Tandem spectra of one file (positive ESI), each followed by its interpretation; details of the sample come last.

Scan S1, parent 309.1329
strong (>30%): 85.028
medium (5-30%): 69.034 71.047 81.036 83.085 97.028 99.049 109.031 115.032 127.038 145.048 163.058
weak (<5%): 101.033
Ion formula C16H21O6+; adduct and structure open. Confidence 0.97. RT = 251 s.
Peak formulas, by exact mass: 145.048 C6H9O4+; 127.038 C6H7O3+; 97.028 C5H5O2+; 85.028 C4H5O2+; 83.085 C6H11+; 71.047 C4H7O+; 69.034 C4H5O+

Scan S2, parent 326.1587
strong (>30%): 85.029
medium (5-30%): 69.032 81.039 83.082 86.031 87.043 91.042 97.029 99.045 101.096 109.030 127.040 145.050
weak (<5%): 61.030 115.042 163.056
Ion formula C16H24NO6+; adduct and structure open. Another ion of the same compound would help confirm this. Confidence 0.93. RT = 255 s.
Peak formulas, by exact mass: 145.050 C6H9O4+; 127.040 C6H7O3+; 109.030 C6H5O2+; 101.096 C6H13O+; 99.045 C5H7O2+; 97.029 C5H5O2+; 87.043 C4H7O2+; 85.029 C4H5O2+; 69.032 C4H5O+; 61.030 C2H5O2+

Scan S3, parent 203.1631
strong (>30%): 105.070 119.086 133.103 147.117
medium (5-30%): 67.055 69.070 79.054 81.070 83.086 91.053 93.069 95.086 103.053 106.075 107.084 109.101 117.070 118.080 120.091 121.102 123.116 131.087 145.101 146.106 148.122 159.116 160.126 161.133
Ion formula C11H23O3+; adduct and structure open. Confidence 0.97. RT = 824 s.
Peak formulas, by exact mass: 123.116 C9H15+ (loss of C2H8O3); 121.102 C9H13+ (loss of C2H10O3); 119.086 C9H11+ (loss of C2H12O3); 109.101 C8H13+ (loss of C3H10O3); 107.084 C8H11+ (loss of C3H12O3); 105.070 C8H9+ (loss of C3H14O3); 95.086 C7H11+; 93.069 C7H9+; 91.053 C7H7+; 83.086 C6H11+; 81.070 C6H9+; 79.054 C6H7+; 69.070 C5H9+; 67.055 C5H7+

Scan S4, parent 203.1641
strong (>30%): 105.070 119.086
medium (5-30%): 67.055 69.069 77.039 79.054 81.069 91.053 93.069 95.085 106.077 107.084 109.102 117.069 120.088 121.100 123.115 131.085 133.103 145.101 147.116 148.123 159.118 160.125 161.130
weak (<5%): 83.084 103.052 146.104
Ion formula C11H23O3+; adduct and structure open. Confidence 0.97. RT = 825 s.
Peak formulas, by exact mass: 123.115 C9H15+ (loss of C2H8O3); 121.100 C9H13+ (loss of C2H10O3); 119.086 C9H11+ (loss of C2H12O3); 109.102 C8H13+ (loss of C3H10O3); 107.084 C8H11+ (loss of C3H12O3); 105.070 C8H9+ (loss of C3H14O3); 95.085 C7H11+; 93.069 C7H9+; 91.053 C7H7+; 83.084 C6H11+; 81.069 C6H9+; 79.054 C6H7+; 77.039 C6H5+; 69.069 C5H9+; 67.055 C5H7+

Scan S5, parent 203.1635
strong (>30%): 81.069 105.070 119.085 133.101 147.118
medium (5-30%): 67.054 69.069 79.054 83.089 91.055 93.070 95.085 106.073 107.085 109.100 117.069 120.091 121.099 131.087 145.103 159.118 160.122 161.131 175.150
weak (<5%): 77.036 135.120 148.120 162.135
Ion formula C11H23O3+; adduct and structure open. Confidence 0.97. RT = 826 s.
Peak formulas, by exact mass: 133.101 C10H13+ (loss of CH10O3); 121.099 C9H13+ (loss of C2H10O3); 119.085 C9H11+ (loss of C2H12O3); 109.100 C8H13+ (loss of C3H10O3); 107.085 C8H11+ (loss of C3H12O3); 105.070 C8H9+ (loss of C3H14O3); 95.085 C7H11+; 93.070 C7H9+; 91.055 C7H7+; 81.069 C6H9+; 79.054 C6H7+; 69.069 C5H9+; 67.054 C5H7+

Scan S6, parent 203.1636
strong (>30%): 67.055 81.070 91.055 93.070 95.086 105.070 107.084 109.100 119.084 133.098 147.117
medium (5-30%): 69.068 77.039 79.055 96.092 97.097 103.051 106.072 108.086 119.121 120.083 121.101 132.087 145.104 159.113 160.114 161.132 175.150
Ion formula C11H23O3+; adduct and structure open. Confidence 0.99. RT = 931 s.
Peak formulas, by exact mass: 121.101 C9H13+ (loss of C2H10O3); 119.084 C9H11+ (loss of C2H12O3); 109.100 C8H13+ (loss of C3H10O3); 107.084 C8H11+ (loss of C3H12O3); 105.070 C8H9+ (loss of C3H14O3); 95.086 C7H11+; 93.070 C7H9+; 91.055 C7H7+; 81.070 C6H9+; 79.055 C6H7+; 77.039 C6H5+; 69.068 C5H9+; 67.055 C5H7+

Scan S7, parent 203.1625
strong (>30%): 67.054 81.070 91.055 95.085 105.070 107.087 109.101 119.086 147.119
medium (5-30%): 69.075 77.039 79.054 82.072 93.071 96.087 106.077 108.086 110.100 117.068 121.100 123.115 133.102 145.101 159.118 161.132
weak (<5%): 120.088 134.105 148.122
Ion formula C11H23O3+; adduct and structure open. Confidence 0.97. RT = 932 s.
Peak formulas, by exact mass: 133.102 C10H13+ (loss of CH10O3); 121.100 C9H13+ (loss of C2H10O3); 119.086 C9H11+ (loss of C2H12O3); 109.101 C8H13+ (loss of C3H10O3); 107.087 C8H11+ (loss of C3H12O3); 105.070 C8H9+ (loss of C3H14O3); 95.085 C7H11+; 93.071 C7H9+; 91.055 C7H7+; 81.070 C6H9+; 79.054 C6H7+; 77.039 C6H5+; 67.054 C5H7+

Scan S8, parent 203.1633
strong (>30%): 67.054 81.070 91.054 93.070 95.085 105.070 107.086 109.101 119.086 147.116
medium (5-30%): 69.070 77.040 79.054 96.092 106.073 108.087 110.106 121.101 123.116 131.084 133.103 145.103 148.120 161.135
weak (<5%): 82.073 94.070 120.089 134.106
Ion formula C11H23O3+; adduct and structure open. Confidence 0.97. RT = 935 s.
Peak formulas, by exact mass: 133.103 C10H13+ (loss of CH10O3); 123.116 C9H15+ (loss of C2H8O3); 121.101 C9H13+ (loss of C2H10O3); 119.086 C9H11+ (loss of C2H12O3); 109.101 C8H13+ (loss of C3H10O3); 107.086 C8H11+ (loss of C3H12O3); 105.070 C8H9+ (loss of C3H14O3); 95.085 C7H11+; 93.070 C7H9+; 91.054 C7H7+; 81.070 C6H9+; 79.054 C6H7+; 77.040 C6H5+; 69.070 C5H9+; 67.054 C5H7+

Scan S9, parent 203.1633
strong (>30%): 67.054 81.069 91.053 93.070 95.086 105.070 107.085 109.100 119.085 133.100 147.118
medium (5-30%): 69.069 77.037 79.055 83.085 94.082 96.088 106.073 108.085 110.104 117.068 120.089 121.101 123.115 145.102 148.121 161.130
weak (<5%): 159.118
Ion formula C11H23O3+; adduct and structure open. Confidence 0.97. RT = 936 s.
Peak formulas, by exact mass: 133.100 C10H13+ (loss of CH10O3); 121.101 C9H13+ (loss of C2H10O3); 119.085 C9H11+ (loss of C2H12O3); 109.100 C8H13+ (loss of C3H10O3); 107.085 C8H11+ (loss of C3H12O3); 105.070 C8H9+ (loss of C3H14O3); 95.086 C7H11+; 93.070 C7H9+; 91.053 C7H7+; 83.085 C6H11+; 81.069 C6H9+; 79.055 C6H7+; 77.037 C6H5+; 69.069 C5H9+; 67.054 C5H7+

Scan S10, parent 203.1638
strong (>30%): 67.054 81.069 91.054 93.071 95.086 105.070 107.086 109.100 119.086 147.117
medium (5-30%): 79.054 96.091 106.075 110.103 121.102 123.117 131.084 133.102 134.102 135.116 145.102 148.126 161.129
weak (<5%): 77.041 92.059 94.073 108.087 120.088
Ion formula C11H23O3+; adduct and structure open. Confidence 0.99. RT = 937 s.
Peak formulas, by exact mass: 135.116 C10H15+ (loss of CH8O3); 133.102 C10H13+ (loss of CH10O3); 123.117 C9H15+ (loss of C2H8O3); 121.102 C9H13+ (loss of C2H10O3); 119.086 C9H11+ (loss of C2H12O3); 109.100 C8H13+ (loss of C3H10O3); 107.086 C8H11+ (loss of C3H12O3); 105.070 C8H9+ (loss of C3H14O3); 95.086 C7H11+; 93.071 C7H9+; 91.054 C7H7+; 81.069 C6H9+; 79.054 C6H7+; 67.054 C5H7+

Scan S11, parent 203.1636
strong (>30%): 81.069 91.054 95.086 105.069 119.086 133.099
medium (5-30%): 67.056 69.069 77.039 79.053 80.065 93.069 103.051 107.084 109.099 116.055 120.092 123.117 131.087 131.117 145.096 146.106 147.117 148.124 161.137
Ion formula C11H23O3+; adduct and structure open. Confidence 0.97. RT = 952 s.
Peak formulas, by exact mass: 133.099 C10H13+ (loss of CH10O3); 123.117 C9H15+ (loss of C2H8O3); 119.086 C9H11+ (loss of C2H12O3); 107.084 C8H11+ (loss of C3H12O3); 105.069 C8H9+ (loss of C3H14O3); 95.086 C7H11+; 93.069 C7H9+; 91.054 C7H7+; 81.069 C6H9+; 79.053 C6H7+; 77.039 C6H5+; 69.069 C5H9+; 67.056 C5H7+

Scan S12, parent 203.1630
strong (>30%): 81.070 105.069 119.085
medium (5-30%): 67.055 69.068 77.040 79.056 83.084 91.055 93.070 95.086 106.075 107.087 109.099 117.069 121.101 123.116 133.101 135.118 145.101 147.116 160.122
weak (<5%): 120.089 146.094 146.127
Ion formula C11H23O3+; adduct and structure open. Confidence 0.97. RT = 953 s.
Peak formulas, by exact mass: 135.118 C10H15+ (loss of CH8O3); 133.101 C10H13+ (loss of CH10O3); 123.116 C9H15+ (loss of C2H8O3); 121.101 C9H13+ (loss of C2H10O3); 119.085 C9H11+ (loss of C2H12O3); 107.087 C8H11+ (loss of C3H12O3); 105.069 C8H9+ (loss of C3H14O3); 95.086 C7H11+; 93.070 C7H9+; 91.055 C7H7+; 83.084 C6H11+; 81.070 C6H9+; 79.056 C6H7+; 77.040 C6H5+; 69.068 C5H9+; 67.055 C5H7+

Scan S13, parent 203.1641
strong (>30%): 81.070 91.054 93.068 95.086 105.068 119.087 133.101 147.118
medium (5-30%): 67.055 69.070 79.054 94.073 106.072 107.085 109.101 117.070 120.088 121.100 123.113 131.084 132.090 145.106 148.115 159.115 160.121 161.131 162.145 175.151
Ion formula C11H23O3+; adduct and structure open. Confidence 0.97. RT = 953 s.
Peak formulas, by exact mass: 133.101 C10H13+ (loss of CH10O3); 121.100 C9H13+ (loss of C2H10O3); 119.087 C9H11+ (loss of C2H12O3); 109.101 C8H13+ (loss of C3H10O3); 107.085 C8H11+ (loss of C3H12O3); 105.068 C8H9+ (loss of C3H14O3); 95.086 C7H11+; 93.068 C7H9+; 91.054 C7H7+; 81.070 C6H9+; 79.054 C6H7+; 69.070 C5H9+; 67.055 C5H7+

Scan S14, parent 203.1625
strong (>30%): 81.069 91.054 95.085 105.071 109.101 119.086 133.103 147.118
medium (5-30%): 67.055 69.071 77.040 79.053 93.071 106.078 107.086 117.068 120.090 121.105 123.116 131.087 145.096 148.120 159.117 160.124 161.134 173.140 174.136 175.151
Ion formula C11H23O3+; adduct and structure open. Confidence 0.97. RT = 954 s.
Peak formulas, by exact mass: 133.103 C10H13+ (loss of CH10O3); 123.116 C9H15+ (loss of C2H8O3); 119.086 C9H11+ (loss of C2H12O3); 109.101 C8H13+ (loss of C3H10O3); 107.086 C8H11+ (loss of C3H12O3); 105.071 C8H9+ (loss of C3H14O3); 95.085 C7H11+; 93.071 C7H9+; 91.054 C7H7+; 81.069 C6H9+; 79.053 C6H7+; 77.040 C6H5+; 69.071 C5H9+; 67.055 C5H7+

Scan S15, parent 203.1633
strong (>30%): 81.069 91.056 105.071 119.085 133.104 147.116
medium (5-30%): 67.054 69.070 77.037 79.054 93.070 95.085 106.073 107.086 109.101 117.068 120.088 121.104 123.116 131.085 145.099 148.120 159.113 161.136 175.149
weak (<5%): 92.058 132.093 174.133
Ion formula C11H23O3+; adduct and structure open. Confidence 0.97. RT = 954 s.
Peak formulas, by exact mass: 123.116 C9H15+ (loss of C2H8O3); 119.085 C9H11+ (loss of C2H12O3); 109.101 C8H13+ (loss of C3H10O3); 107.086 C8H11+ (loss of C3H12O3); 105.071 C8H9+ (loss of C3H14O3); 95.085 C7H11+; 93.070 C7H9+; 91.056 C7H7+; 81.069 C6H9+; 79.054 C6H7+; 77.037 C6H5+; 69.070 C5H9+; 67.054 C5H7+

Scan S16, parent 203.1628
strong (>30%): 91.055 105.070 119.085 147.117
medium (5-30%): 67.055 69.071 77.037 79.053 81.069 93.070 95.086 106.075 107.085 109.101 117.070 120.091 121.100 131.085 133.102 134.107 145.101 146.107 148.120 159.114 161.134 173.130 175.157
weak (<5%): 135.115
Ion formula C11H23O3+; adduct and structure open. Confidence 0.97. RT = 955 s.
Peak formulas, by exact mass: 133.102 C10H13+ (loss of CH10O3); 121.100 C9H13+ (loss of C2H10O3); 119.085 C9H11+ (loss of C2H12O3); 109.101 C8H13+ (loss of C3H10O3); 107.085 C8H11+ (loss of C3H12O3); 105.070 C8H9+ (loss of C3H14O3); 95.086 C7H11+; 93.070 C7H9+; 91.055 C7H7+; 81.069 C6H9+; 79.053 C6H7+; 77.037 C6H5+; 69.071 C5H9+; 67.055 C5H7+

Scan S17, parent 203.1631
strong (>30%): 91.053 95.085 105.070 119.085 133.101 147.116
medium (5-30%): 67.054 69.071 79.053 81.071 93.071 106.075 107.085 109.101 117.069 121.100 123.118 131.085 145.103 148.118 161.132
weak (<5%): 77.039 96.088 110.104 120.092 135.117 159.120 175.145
Ion formula C11H23O3+; adduct and structure open. Confidence 0.97. RT = 955 s.
Peak formulas, by exact mass: 135.117 C10H15+ (loss of CH8O3); 133.101 C10H13+ (loss of CH10O3); 123.118 C9H15+ (loss of C2H8O3); 121.100 C9H13+ (loss of C2H10O3); 119.085 C9H11+ (loss of C2H12O3); 109.101 C8H13+ (loss of C3H10O3); 107.085 C8H11+ (loss of C3H12O3); 105.070 C8H9+ (loss of C3H14O3); 95.085 C7H11+; 93.071 C7H9+; 91.053 C7H7+; 81.071 C6H9+; 79.053 C6H7+; 77.039 C6H5+; 69.071 C5H9+; 67.054 C5H7+

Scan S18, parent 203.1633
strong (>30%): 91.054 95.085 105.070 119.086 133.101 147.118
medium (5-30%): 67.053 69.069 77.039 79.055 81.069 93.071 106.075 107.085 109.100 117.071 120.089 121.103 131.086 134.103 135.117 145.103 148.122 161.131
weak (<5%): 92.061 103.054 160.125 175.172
Ion formula C11H23O3+; adduct and structure open. Confidence 0.97. RT = 956 s.
Peak formulas, by exact mass: 135.117 C10H15+ (loss of CH8O3); 133.101 C10H13+ (loss of CH10O3); 121.103 C9H13+ (loss of C2H10O3); 119.086 C9H11+ (loss of C2H12O3); 109.100 C8H13+ (loss of C3H10O3); 107.085 C8H11+ (loss of C3H12O3); 105.070 C8H9+ (loss of C3H14O3); 95.085 C7H11+; 93.071 C7H9+; 91.054 C7H7+; 81.069 C6H9+; 79.055 C6H7+; 77.039 C6H5+; 69.069 C5H9+; 67.053 C5H7+

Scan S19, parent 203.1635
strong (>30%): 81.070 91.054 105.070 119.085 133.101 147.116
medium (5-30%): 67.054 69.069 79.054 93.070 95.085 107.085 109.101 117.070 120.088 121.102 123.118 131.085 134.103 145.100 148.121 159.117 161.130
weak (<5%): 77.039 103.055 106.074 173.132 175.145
Ion formula C11H23O3+; adduct and structure open. Confidence 0.97. RT = 957 s.
Peak formulas, by exact mass: 133.101 C10H13+ (loss of CH10O3); 123.118 C9H15+ (loss of C2H8O3); 121.102 C9H13+ (loss of C2H10O3); 119.085 C9H11+ (loss of C2H12O3); 109.101 C8H13+ (loss of C3H10O3); 107.085 C8H11+ (loss of C3H12O3); 105.070 C8H9+ (loss of C3H14O3); 95.085 C7H11+; 93.070 C7H9+; 91.054 C7H7+; 81.070 C6H9+; 79.054 C6H7+; 77.039 C6H5+; 69.069 C5H9+; 67.054 C5H7+

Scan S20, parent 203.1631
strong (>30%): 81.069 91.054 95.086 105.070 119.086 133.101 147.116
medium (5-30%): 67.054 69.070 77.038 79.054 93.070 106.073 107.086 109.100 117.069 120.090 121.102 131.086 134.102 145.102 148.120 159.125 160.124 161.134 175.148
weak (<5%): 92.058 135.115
Ion formula C11H23O3+; adduct and structure open. Confidence 0.97. RT = 957 s.
Peak formulas, by exact mass: 135.115 C10H15+ (loss of CH8O3); 133.101 C10H13+ (loss of CH10O3); 121.102 C9H13+ (loss of C2H10O3); 119.086 C9H11+ (loss of C2H12O3); 109.100 C8H13+ (loss of C3H10O3); 107.086 C8H11+ (loss of C3H12O3); 105.070 C8H9+ (loss of C3H14O3); 95.086 C7H11+; 93.070 C7H9+; 91.054 C7H7+; 81.069 C6H9+; 79.054 C6H7+; 77.038 C6H5+; 69.070 C5H9+; 67.054 C5H7+

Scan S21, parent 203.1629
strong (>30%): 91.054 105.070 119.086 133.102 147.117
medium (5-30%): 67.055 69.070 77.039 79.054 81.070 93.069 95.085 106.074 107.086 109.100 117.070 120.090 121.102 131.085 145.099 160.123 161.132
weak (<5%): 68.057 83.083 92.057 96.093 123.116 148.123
Ion formula C11H23O3+; adduct and structure open. Confidence 0.97. RT = 959 s.
Peak formulas, by exact mass: 133.102 C10H13+ (loss of CH10O3); 123.116 C9H15+ (loss of C2H8O3); 121.102 C9H13+ (loss of C2H10O3); 119.086 C9H11+ (loss of C2H12O3); 109.100 C8H13+ (loss of C3H10O3); 107.086 C8H11+ (loss of C3H12O3); 105.070 C8H9+ (loss of C3H14O3); 95.085 C7H11+; 93.069 C7H9+; 91.054 C7H7+; 81.070 C6H9+; 79.054 C6H7+; 77.039 C6H5+; 69.070 C5H9+; 67.055 C5H7+

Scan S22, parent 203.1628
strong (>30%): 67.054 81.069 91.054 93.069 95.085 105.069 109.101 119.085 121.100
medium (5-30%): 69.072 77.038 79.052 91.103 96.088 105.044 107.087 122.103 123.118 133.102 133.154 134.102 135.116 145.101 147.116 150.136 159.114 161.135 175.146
Ion formula C11H23O3+; adduct and structure open. Confidence 0.97. RT = 971 s.
Peak formulas, by exact mass: 135.116 C10H15+ (loss of CH8O3); 133.102 C10H13+ (loss of CH10O3); 123.118 C9H15+ (loss of C2H8O3); 121.100 C9H13+ (loss of C2H10O3); 119.085 C9H11+ (loss of C2H12O3); 109.101 C8H13+ (loss of C3H10O3); 107.087 C8H11+ (loss of C3H12O3); 105.069 C8H9+ (loss of C3H14O3); 95.085 C7H11+; 93.069 C7H9+; 91.054 C7H7+; 81.069 C6H9+; 77.038 C6H5+; 67.054 C5H7+

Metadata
Organism: Eremophila calcicola
Instrument: micrOTOF-Q II
Setting: eremean
Phylogenetic clade: h14
Material: leaf extract
Study: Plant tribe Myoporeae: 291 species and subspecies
